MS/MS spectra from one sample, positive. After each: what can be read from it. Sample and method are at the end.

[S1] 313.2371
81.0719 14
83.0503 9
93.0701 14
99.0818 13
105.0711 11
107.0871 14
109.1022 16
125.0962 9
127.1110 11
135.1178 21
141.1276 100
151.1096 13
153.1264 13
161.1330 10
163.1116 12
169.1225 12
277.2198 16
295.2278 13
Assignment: Ion formula C18H33O4+; adduct and structure open. Confidence 1.00. RT 331 s.

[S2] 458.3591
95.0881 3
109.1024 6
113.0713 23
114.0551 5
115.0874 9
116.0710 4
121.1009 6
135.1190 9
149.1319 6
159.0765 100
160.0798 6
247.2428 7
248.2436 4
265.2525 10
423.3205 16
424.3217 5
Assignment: Ion formula C24H48N3O5+; adduct and structure open. Confidence 0.99. RT 387 s.

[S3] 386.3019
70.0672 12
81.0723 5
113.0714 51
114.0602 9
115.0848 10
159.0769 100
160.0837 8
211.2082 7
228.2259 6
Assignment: Citrulline-C14:0, C20H39N3O4, [M+H]+, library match (level 2). SMILES OC(=O)C(CCCNC(N)=O)NC(=O)CCCCCCCCCCCCC Chain, branch and double-bond positions are not determined. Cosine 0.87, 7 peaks. RT 399 s.

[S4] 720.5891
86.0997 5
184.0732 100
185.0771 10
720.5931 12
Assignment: [M+H]+ of PC O-32:0, C40H82NO7P. Confidence 0.93. RT 464 s.

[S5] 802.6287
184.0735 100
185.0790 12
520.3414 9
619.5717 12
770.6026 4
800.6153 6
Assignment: PC 37:1, C45H88NO8P, [M+H]+; phosphatidylcholine by its class-specific fragments. Only the total of carbons and double bonds is known. RT 475 s.

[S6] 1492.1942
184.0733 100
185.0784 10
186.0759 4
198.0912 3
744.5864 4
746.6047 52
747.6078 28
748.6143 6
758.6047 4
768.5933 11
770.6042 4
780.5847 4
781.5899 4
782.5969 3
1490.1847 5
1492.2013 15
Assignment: Unknown. RT 491 s.

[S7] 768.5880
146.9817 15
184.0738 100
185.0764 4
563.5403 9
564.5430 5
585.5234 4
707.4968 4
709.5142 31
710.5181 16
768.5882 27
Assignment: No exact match. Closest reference: PC 36:1 ([M+Na]+ 810.5983), shifted by -42.0106 (-C2H2O). Ion C42H84NNaO7P+, neutral C42H84NO7P. The formula is firmer than the structure. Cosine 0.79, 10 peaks. RT 499 s.

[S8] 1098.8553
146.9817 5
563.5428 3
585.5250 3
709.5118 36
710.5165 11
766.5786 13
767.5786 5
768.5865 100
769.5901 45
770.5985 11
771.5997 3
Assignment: No annotation. RT 503 s.

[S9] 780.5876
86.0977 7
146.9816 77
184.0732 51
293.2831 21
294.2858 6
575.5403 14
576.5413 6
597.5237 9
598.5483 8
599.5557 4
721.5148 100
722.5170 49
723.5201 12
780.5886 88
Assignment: Ion formula C43H84NNaO7P+; adduct and structure open. Confidence 0.92. RT 540 s.

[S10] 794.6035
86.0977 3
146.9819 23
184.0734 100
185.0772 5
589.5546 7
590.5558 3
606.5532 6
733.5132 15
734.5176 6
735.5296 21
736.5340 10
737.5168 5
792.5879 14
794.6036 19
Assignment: Not annotated. RT 540 s.

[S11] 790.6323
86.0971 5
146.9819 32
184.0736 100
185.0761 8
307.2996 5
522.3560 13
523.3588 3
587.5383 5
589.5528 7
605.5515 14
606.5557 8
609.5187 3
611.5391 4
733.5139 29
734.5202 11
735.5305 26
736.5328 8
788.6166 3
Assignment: Ion formula C44H89NO8P+; adduct and structure open. Confidence 0.99. RT 568 s.

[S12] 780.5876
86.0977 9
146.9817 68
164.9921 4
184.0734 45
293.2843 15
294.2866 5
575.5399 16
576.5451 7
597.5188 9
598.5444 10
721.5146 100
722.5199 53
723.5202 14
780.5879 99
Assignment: Ion C43H84NNaO7P+, likely [M+Na]+ of C43H84NO7P; structure open. Confidence 0.92. RT 571 s.

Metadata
Source given for the study: food metagenome
MS platform: maXis
Method: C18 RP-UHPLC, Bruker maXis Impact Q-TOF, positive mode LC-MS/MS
Material: food and beverage
Extract: ethanol
Study: Global Foodomics dataset 3500
